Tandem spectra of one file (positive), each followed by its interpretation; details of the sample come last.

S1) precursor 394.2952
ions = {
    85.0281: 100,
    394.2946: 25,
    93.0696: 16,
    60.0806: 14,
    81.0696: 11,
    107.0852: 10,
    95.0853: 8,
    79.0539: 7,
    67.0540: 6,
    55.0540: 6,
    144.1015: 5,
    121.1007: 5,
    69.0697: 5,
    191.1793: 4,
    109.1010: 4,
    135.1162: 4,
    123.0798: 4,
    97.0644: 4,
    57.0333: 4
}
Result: Ion formula C23H40NO4+; adduct and structure open. Class: Fatty Acyls. Estimated probability 1.00. It comes off at 8.7 min. Energy setting: 35.
Annotated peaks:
- 394.2946 C23H40NO4+ precursor
- 191.1793 C14H23+
- 144.1015 C7H14NO2+
- 135.1162 C10H15+
- 123.0798 C8H11O+
- 121.1007 C9H13+
- 109.1010 C8H13+
- 107.0852 C8H11+
- 97.0644 C6H9O+
- 95.0853 C7H11+
- 93.0696 C7H9+
- 85.0281 C4H5O2+
- 81.0696 C6H9+
- 79.0539 C6H7+
- 69.0697 C5H9+
- 67.0540 C5H7+
- 60.0806 C3H10N+
- 57.0333 C3H5O+
- 55.0540 C4H7+

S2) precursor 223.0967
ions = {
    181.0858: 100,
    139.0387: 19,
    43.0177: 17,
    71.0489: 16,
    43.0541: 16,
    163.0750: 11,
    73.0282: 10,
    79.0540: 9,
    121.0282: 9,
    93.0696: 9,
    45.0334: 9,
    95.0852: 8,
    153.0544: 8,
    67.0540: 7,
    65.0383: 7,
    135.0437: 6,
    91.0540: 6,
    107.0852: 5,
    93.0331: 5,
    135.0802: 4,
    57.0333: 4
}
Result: Ion formula C12H15O4+; adduct and structure open. Estimated probability 0.99. It comes off at 8.4 min. Energy setting: 35.
Annotated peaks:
- 181.0858 C10H13O3+ (C2H2O lost)
- 163.0750 C10H11O2+ (C2H4O2 lost)
- 153.0544 C8H9O3+ (C4H6O lost)
- 139.0387 C7H7O3+ (C5H8O lost)
- 135.0802 C9H11O+ (C3H4O3 lost)
- 135.0437 C8H7O2+ (C4H8O2 lost)
- 121.0282 C7H5O2+
- 107.0852 C8H11+
- 95.0852 C7H11+
- 93.0696 C7H9+
- 93.0331 C6H5O+
- 91.0540 C7H7+
- 79.0540 C6H7+
- 73.0282 C3H5O2+
- 71.0489 C4H7O+
- 67.0540 C5H7+
- 65.0383 C5H5+
- 57.0333 C3H5O+
- 45.0334 C2H5O+
- 43.0541 C3H7+
- 43.0177 C2H3O+

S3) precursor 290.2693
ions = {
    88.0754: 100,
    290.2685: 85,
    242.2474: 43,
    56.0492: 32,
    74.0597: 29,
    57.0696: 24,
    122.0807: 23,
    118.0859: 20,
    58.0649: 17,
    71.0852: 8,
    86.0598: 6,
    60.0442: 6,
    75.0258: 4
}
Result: Ion formula C16H36NO3+; adduct and structure open. Estimated probability 0.99. It comes off at 8.4 min. Energy setting: 35.
Annotated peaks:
- 290.2685 C16H36NO3+ precursor
- 242.2474 C15H32NO+ (CH4O2 lost)
- 122.0807 C4H12NO3+
- 118.0859 C5H12NO2+
- 88.0754 C4H10NO+
- 86.0598 C4H8NO+
- 74.0597 C3H8NO+
- 71.0852 C5H11+
- 60.0442 C2H6NO+
- 58.0649 C3H8N+
- 57.0696 C4H9+
- 56.0492 C3H6N+

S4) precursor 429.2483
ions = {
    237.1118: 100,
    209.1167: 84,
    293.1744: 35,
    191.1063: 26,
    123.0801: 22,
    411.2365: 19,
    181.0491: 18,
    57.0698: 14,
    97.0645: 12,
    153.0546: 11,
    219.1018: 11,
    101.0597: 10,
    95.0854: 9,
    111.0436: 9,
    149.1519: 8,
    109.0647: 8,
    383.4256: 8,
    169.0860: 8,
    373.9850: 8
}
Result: Likely formula C22H36O8 ([M+H]+, ion C22H37O8+). Estimated probability 0.89. It comes off at 8.7 min. Energy setting: 35.
Annotated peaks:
- 411.2365 C22H35O7+ (H2O lost)
- 293.1744 C17H25O4+
- 237.1118 C13H17O4+
- 219.1018 C13H15O3+
- 209.1167 C12H17O3+
- 191.1063 C12H15O2+
- 181.0491 C9H9O4+
- 169.0860 C9H13O3+
- 153.0546 C8H9O3+
- 123.0801 C8H11O+
- 111.0436 C6H7O2+
- 109.0647 C7H9O+
- 101.0597 C5H9O2+
- 97.0645 C6H9O+
- 95.0854 C7H11+
- 57.0698 C4H9+

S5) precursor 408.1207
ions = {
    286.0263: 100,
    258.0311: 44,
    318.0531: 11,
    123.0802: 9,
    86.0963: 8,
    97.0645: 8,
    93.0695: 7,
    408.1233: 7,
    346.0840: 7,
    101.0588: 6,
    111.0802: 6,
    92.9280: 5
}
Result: Level 4: C16H20F3N3O4S | [M+H]+. It comes off at 8.7 min. Energy setting: 35.
Annotated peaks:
- 408.1233 C16H21F3N3O4S+ precursor
- 318.0531 C14H13F3O3S+•
- 286.0263 C13H9F3O2S+•
- 258.0311 C9H6F2N3O4+
- 111.0802 C7H11O+
- 101.0588 C5H9O2+
- 97.0645 C6H9O+
- 93.0695 C7H9+
- 86.0963 C5H12N+

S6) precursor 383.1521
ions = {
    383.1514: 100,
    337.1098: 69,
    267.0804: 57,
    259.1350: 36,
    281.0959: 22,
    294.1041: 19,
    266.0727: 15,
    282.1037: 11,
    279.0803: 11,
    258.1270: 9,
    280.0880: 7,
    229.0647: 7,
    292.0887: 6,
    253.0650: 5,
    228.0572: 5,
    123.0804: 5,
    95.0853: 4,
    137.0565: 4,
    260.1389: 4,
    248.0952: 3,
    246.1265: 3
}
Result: Likely formula C22H23ClN2O2 ([M+H]+, ion C22H24ClN2O2+). Estimated probability 0.98. It comes off at 8.2 min. Energy setting: 35.
Annotated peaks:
- 383.1514 C22H24ClN2O2+ precursor
- 337.1098 C20H18ClN2O+ (C2H6O lost)
- 294.1041 C19H17ClN+ (C3H7NO2 lost)
- 292.0887 C19H15ClN+ (C3H9NO2 lost)
- 282.1037 C18H17ClN+
- 281.0959 C18H16ClN+•
- 280.0880 C18H15ClN+
- 279.0803 C18H14ClN+•
- 267.0804 C17H14ClN+•
- 266.0727 C17H13ClN+
- 259.1350 C19H17N+•
- 258.1270 C19H16N+
- 246.1265 C18H16N+
- 228.0572 C14H11ClN+
- 123.0804 C8H11O+
- 95.0853 C7H11+

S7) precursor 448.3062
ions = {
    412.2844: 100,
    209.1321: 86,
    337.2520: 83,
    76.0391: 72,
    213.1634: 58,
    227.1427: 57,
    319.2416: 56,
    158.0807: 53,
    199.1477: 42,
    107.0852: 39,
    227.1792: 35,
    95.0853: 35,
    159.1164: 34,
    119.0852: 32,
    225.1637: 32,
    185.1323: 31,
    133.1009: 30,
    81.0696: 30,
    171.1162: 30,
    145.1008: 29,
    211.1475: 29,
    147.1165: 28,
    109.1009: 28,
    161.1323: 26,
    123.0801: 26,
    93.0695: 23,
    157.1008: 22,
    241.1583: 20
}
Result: Level 2: glycocholic acid | C26H43NO6 | [M+H-H2O]+ | CC(CCC(O)=NCC(=O)O)C1CCC2C3C(O)CC4CC(O)CCC4(C)C3CC(O)C12C. Class: Lipids and lipid-like molecules / Steroids and steroid derivatives. It comes off at 8.3 min. Energy setting: 35.
Annotated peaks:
- 412.2844 C26H38NO3+ (2 H2O lost)
- 337.2520 C24H33O+
- 319.2416 C24H31+
- 241.1583 C17H21O+
- 227.1792 C17H23+
- 227.1427 C16H19O+
- 225.1637 C17H21+
- 213.1634 C16H21+
- 211.1475 C16H19+
- 209.1321 C16H17+
- 199.1477 C15H19+
- 185.1323 C14H17+
- 171.1162 C13H15+
- 161.1323 C12H17+
- 159.1164 C12H15+
- 158.0807 C7H12NO3+
- 157.1008 C12H13+
- 147.1165 C11H15+
- 145.1008 C11H13+
- 133.1009 C10H13+
- 119.0852 C9H11+
- 109.1009 C8H13+
- 107.0852 C8H11+
- 95.0853 C7H11+
- 93.0695 C7H9+
- 81.0696 C6H9+
- 76.0391 C2H6NO2+

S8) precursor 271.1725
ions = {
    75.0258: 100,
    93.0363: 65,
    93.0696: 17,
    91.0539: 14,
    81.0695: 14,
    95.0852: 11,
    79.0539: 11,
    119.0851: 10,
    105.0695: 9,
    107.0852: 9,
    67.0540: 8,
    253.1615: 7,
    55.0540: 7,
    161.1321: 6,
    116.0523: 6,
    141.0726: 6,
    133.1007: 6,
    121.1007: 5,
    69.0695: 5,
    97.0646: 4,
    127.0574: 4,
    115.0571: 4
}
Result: Precursor ion composition C15H27O2S+; no structure assigned. It comes off at 7.7 min. Energy setting: 35.
Annotated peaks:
- 253.1615 C15H25OS+ (H2O lost)
- 161.1321 C12H17+
- 141.0726 C8H13S+
- 133.1007 C10H13+
- 127.0574 C7H11S+
- 121.1007 C9H13+
- 119.0851 C9H11+
- 115.0571 C6H11S+
- 107.0852 C8H11+
- 105.0695 C8H9+
- 97.0646 C6H9O+
- 95.0852 C7H11+
- 93.0696 C7H9+
- 93.0363 C3H9OS+
- 91.0539 C7H7+
- 81.0695 C6H9+
- 79.0539 C6H7+
- 75.0258 C3H7S+
- 69.0695 C5H9+
- 67.0540 C5H7+
- 55.0540 C4H7+

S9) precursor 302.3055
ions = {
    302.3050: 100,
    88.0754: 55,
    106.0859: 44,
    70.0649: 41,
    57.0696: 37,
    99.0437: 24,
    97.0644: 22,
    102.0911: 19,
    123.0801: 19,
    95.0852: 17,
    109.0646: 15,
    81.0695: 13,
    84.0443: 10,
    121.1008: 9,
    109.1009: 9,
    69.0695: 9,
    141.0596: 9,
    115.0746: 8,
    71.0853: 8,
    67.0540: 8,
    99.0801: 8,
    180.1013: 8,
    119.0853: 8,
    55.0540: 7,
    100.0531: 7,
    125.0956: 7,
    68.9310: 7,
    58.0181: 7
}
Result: Ion formula C18H40NO2+; adduct and structure open. Class: Fatty Acyls. Estimated probability 1.00. It comes off at 8.7 min. Energy setting: 35.
Annotated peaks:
- 302.3050 C18H40NO2+ precursor
- 125.0956 C8H13O+
- 121.1008 C9H13+
- 115.0746 C6H11O2+
- 109.1009 C8H13+
- 99.0801 C6H11O+
- 97.0644 C6H9O+
- 95.0852 C7H11+
- 81.0695 C6H9+
- 71.0853 C5H11+
- 69.0695 C5H9+
- 67.0540 C5H7+
- 57.0696 C4H9+
- 55.0540 C4H7+

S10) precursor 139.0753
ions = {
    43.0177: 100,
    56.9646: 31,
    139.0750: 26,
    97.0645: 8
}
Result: Likely formula C8H10O2 ([M+H]+, ion C8H11O2+). Estimated probability 0.95. It comes off at 8.2 min. Energy setting: 35.
Chance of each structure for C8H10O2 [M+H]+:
- 3-Acetyl-2,5-dimethylfuran, CC(=O)c1cc(C)oc1C: 0.36
- 2-Acetyl-3,5-dimethylfuran, CC(=O)c1oc(C)cc1C: 0.04
- 1-(4-methylfuran-2-yl)propan-2-one, CC(=O)Cc1cc(C)co1: 0.03
- other: 0.57
Annotated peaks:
- 139.0750 C8H11O2+ precursor
- 97.0645 C6H9O+ (C2H2O lost)
- 43.0177 C2H3O+ (C6H8O lost)

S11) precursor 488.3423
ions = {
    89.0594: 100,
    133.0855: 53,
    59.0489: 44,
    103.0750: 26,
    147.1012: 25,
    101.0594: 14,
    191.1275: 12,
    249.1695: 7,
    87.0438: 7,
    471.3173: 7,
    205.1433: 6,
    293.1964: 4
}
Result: Likely formula C22H46O10 ([M+NH4]+, ion C22H50NO10+). Class: Organooxygen compounds. Estimated probability 0.98. It comes off at 7.5 min. Energy setting: 35.
Chance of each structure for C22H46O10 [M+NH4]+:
- CCCOCCOCCOCCOCCOCCOCCOCCOCCOCCOC: 0.28
- COCCOCCOCCOCCOCCOCCOCCOCCOCCOC(C)C: 0.11
- other: 0.61
Annotated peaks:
- 249.1695 C12H25O5+
- 205.1433 C10H21O4+
- 191.1275 C9H19O4+
- 147.1012 C7H15O3+
- 133.0855 C6H13O3+
- 103.0750 C5H11O2+
- 101.0594 C5H9O2+
- 89.0594 C4H9O2+
- 87.0438 C4H7O2+
- 59.0489 C3H7O+

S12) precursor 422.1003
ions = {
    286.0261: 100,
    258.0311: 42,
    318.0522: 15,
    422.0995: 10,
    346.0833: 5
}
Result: [M+H]+ of C20H20ClNO7: O-Des[2-aminoethyl]-O-carboxymethyl dehydroamlodipine, CCOC(=O)c1c(COCC(=O)O)nc(C)c(C(=O)OC)c1-c1ccccc1Cl, or an isomer much like it. Class: Benzene and substituted derivatives. Estimated probability 0.98. It comes off at 8.7 min. Energy setting: 35.
Chance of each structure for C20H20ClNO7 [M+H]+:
- O-Des[2-aminoethyl]-O-carboxymethyl dehydroamlodipine, CCOC(=O)c1c(COCC(=O)O)nc(C)c(C(=O)OC)c1-c1ccccc1Cl: 0.47
- other: 0.53
Annotated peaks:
- 422.0995 C20H21ClNO7+ precursor
- 346.0833 C18H17ClNO4+ (C2H4O3 lost)
- 318.0522 C16H13ClNO4+
- 286.0261 C15H9ClNO3+
- 258.0311 C14H9ClNO2+

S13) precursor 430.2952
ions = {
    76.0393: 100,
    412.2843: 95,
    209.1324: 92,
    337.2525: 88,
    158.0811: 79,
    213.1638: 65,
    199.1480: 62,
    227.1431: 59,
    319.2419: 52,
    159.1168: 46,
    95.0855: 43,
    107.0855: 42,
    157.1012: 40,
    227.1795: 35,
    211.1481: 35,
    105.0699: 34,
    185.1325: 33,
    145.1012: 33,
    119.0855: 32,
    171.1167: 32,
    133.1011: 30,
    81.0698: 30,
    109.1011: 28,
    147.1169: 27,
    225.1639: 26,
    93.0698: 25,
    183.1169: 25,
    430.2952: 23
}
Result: Ion formula C26H40NO4+; adduct and structure open. Class: Steroids and steroid derivatives. Estimated probability 1.00. It comes off at 8.3 min. Energy setting: 35.
Annotated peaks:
- 430.2952 C26H40NO4+ precursor
- 412.2843 C26H38NO3+ (H2O lost)
- 337.2525 C24H33O+ (C2H7NO3 lost)
- 319.2419 C24H31+
- 227.1795 C17H23+
- 227.1431 C16H19O+
- 225.1639 C17H21+
- 213.1638 C16H21+
- 211.1481 C16H19+
- 209.1324 C16H17+
- 199.1480 C15H19+
- 185.1325 C14H17+
- 183.1169 C14H15+
- 171.1167 C13H15+
- 159.1168 C12H15+
- 158.0811 C7H12NO3+
- 157.1012 C12H13+
- 147.1169 C11H15+
- 145.1012 C11H13+
- 133.1011 C10H13+
- 119.0855 C9H11+
- 109.1011 C8H13+
- 107.0855 C8H11+
- 105.0699 C8H9+
- 95.0855 C7H11+
- 93.0698 C7H9+
- 81.0698 C6H9+
- 76.0393 C2H6NO2+

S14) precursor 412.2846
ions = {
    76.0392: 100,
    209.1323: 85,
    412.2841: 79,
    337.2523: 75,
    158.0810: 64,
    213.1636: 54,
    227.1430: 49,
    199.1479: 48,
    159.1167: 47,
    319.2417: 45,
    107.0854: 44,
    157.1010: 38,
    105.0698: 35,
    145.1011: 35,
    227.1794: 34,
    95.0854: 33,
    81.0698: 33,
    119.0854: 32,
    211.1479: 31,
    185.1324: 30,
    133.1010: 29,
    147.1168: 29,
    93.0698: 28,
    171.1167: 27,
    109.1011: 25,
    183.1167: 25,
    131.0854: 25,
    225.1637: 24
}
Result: Ion formula C26H38NO3+; adduct and structure open. Class: Steroids and steroid derivatives. Estimated probability 0.99. It comes off at 8.3 min. Energy setting: 35.
Annotated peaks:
- 412.2841 C26H38NO3+ precursor
- 337.2523 C24H33O+ (C2H5NO2 lost)
- 319.2417 C24H31+ (C2H7NO3 lost)
- 227.1794 C17H23+
- 227.1430 C16H19O+
- 225.1637 C17H21+
- 213.1636 C16H21+
- 211.1479 C16H19+
- 209.1323 C16H17+
- 199.1479 C15H19+
- 185.1324 C14H17+
- 183.1167 C14H15+
- 171.1167 C13H15+
- 159.1167 C12H15+
- 158.0810 C7H12NO3+
- 157.1010 C12H13+
- 147.1168 C11H15+
- 145.1011 C11H13+
- 133.1010 C10H13+
- 131.0854 C10H11+
- 119.0854 C9H11+
- 109.1011 C8H13+
- 107.0854 C8H11+
- 105.0698 C8H9+
- 95.0854 C7H11+
- 93.0698 C7H9+
- 81.0698 C6H9+
- 76.0392 C2H6NO2+

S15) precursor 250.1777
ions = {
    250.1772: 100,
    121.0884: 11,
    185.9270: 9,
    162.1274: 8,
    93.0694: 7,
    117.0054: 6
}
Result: Ion formula C13H25NNaO2+; adduct and structure open. Another ion of the same compound would help confirm this. Estimated probability 0.98. It comes off at 8.6 min. Energy setting: 35.
Annotated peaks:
- 250.1772 C13H25NNaO2+ precursor
- 162.1274 C11H16N+ (C2H9NaO2 lost)
- 121.0884 C8H11N+•
- 93.0694 C7H9+

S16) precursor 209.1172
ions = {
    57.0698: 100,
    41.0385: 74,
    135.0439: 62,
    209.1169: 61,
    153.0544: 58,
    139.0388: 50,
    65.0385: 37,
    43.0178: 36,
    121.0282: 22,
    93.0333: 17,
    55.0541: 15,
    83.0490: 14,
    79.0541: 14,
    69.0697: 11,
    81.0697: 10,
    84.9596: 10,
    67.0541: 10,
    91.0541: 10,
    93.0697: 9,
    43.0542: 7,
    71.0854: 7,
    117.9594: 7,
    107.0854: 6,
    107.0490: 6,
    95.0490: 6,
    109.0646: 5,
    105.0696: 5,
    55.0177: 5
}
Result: Ion formula C12H17O3+; adduct and structure open. Estimated probability 0.99. It comes off at 9.0 min. Energy setting: 35.
Annotated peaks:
- 209.1169 C12H17O3+ precursor
- 153.0544 C8H9O3+ (C4H8 lost)
- 139.0388 C7H7O3+ (C5H10 lost)
- 135.0439 C8H7O2+ (C4H10O lost)
- 121.0282 C7H5O2+ (C5H12O lost)
- 109.0646 C7H9O+
- 107.0854 C8H11+
- 107.0490 C7H7O+
- 105.0696 C8H9+
- 95.0490 C6H7O+
- 93.0697 C7H9+
- 93.0333 C6H5O+
- 91.0541 C7H7+
- 83.0490 C5H7O+
- 81.0697 C6H9+
- 79.0541 C6H7+
- 71.0854 C5H11+
- 69.0697 C5H9+
- 67.0541 C5H7+
- 65.0385 C5H5+
- 57.0698 C4H9+
- 55.0541 C4H7+
- 55.0177 C3H3O+
- 43.0542 C3H7+
- 43.0178 C2H3O+
- 41.0385 C3H5+

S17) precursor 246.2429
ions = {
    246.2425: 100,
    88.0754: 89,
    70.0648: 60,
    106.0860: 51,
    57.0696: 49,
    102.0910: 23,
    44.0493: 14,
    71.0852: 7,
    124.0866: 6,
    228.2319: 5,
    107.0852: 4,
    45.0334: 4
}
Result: Ion formula C14H32NO2+; adduct and structure open. Estimated probability 1.00. It comes off at 7.8 min. Energy setting: 35.
Annotated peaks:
- 246.2425 C14H32NO2+ precursor
- 228.2319 C14H30NO+ (H2O lost)
- 107.0852 C8H11+
- 71.0852 C5H11+
- 57.0696 C4H9+
- 45.0334 C2H5O+

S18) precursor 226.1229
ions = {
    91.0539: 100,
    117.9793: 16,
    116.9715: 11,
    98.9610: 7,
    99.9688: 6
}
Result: Ion formula C15H16NO+; adduct and structure open. Class: Benzene and substituted derivatives. Estimated probability 0.93. It comes off at 8.9 min. Energy setting: 35.
Annotated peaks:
- 91.0539 C7H7+

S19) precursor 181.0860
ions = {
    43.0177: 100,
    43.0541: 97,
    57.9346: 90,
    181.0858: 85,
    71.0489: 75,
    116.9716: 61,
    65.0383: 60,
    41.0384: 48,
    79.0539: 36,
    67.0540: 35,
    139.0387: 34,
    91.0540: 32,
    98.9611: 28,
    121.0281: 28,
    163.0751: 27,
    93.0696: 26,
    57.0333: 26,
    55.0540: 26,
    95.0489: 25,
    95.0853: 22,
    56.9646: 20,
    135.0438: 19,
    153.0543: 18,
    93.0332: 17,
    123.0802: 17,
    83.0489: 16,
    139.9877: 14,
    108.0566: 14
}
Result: Ion formula C10H13O3+; adduct and structure open. Estimated probability 0.98. It comes off at 8.4 min. Energy setting: 35.
Annotated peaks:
- 181.0858 C10H13O3+ precursor
- 163.0751 C10H11O2+ (H2O lost)
- 153.0543 C8H9O3+ (C2H4 lost)
- 139.0387 C7H7O3+ (C3H6 lost)
- 135.0438 C8H7O2+ (C2H6O lost)
- 123.0802 C8H11O+ (C2H2O2 lost)
- 121.0281 C7H5O2+ (C3H8O lost)
- 108.0566 C7H8O+•
- 95.0853 C7H11+ (C3H2O3 lost)
- 95.0489 C6H7O+ (C4H6O2 lost)
- 93.0696 C7H9+ (C3H4O3 lost)
- 93.0332 C6H5O+ (C4H8O2 lost)
- 91.0540 C7H7+ (C3H6O3 lost)
- 83.0489 C5H7O+ (C5H6O2 lost)
- 79.0539 C6H7+
- 71.0489 C4H7O+
- 67.0540 C5H7+
- 65.0383 C5H5+
- 57.0333 C3H5O+
- 55.0540 C4H7+
- 43.0541 C3H7+
- 43.0177 C2H3O+
- 41.0384 C3H5+

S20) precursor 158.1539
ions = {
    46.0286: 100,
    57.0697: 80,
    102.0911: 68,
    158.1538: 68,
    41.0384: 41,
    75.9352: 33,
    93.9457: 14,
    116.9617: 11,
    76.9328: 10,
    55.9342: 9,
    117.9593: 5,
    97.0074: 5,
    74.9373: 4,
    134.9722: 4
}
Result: Likely formula C9H19NO ([M+H]+, ion C9H20NO+). Class: Carboxylic acids and derivatives. Estimated probability 0.95. It comes off at 8.7 min. Energy setting: 35.
Annotated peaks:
- 158.1538 C9H20NO+ precursor
- 102.0911 C5H12NO+ (C4H8 lost)
- 57.0697 C4H9+
- 46.0286 CH4NO+
- 41.0384 C3H5+

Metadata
Sample origin: Homo sapiens
Mass spectrometer: Thermo Orbitrap Fusion Lumos Tribrid
Study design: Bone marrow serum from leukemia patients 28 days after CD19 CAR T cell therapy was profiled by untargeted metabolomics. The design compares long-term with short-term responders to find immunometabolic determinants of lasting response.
This injection: material: bone marrow serum; time: day 28 after CAR T infusion; treatment: CD19 CAR T cell therapy; method: reversed-phase positive; clinical group: leukemia, short-term responder to CD19 CAR T therapy
Dataset: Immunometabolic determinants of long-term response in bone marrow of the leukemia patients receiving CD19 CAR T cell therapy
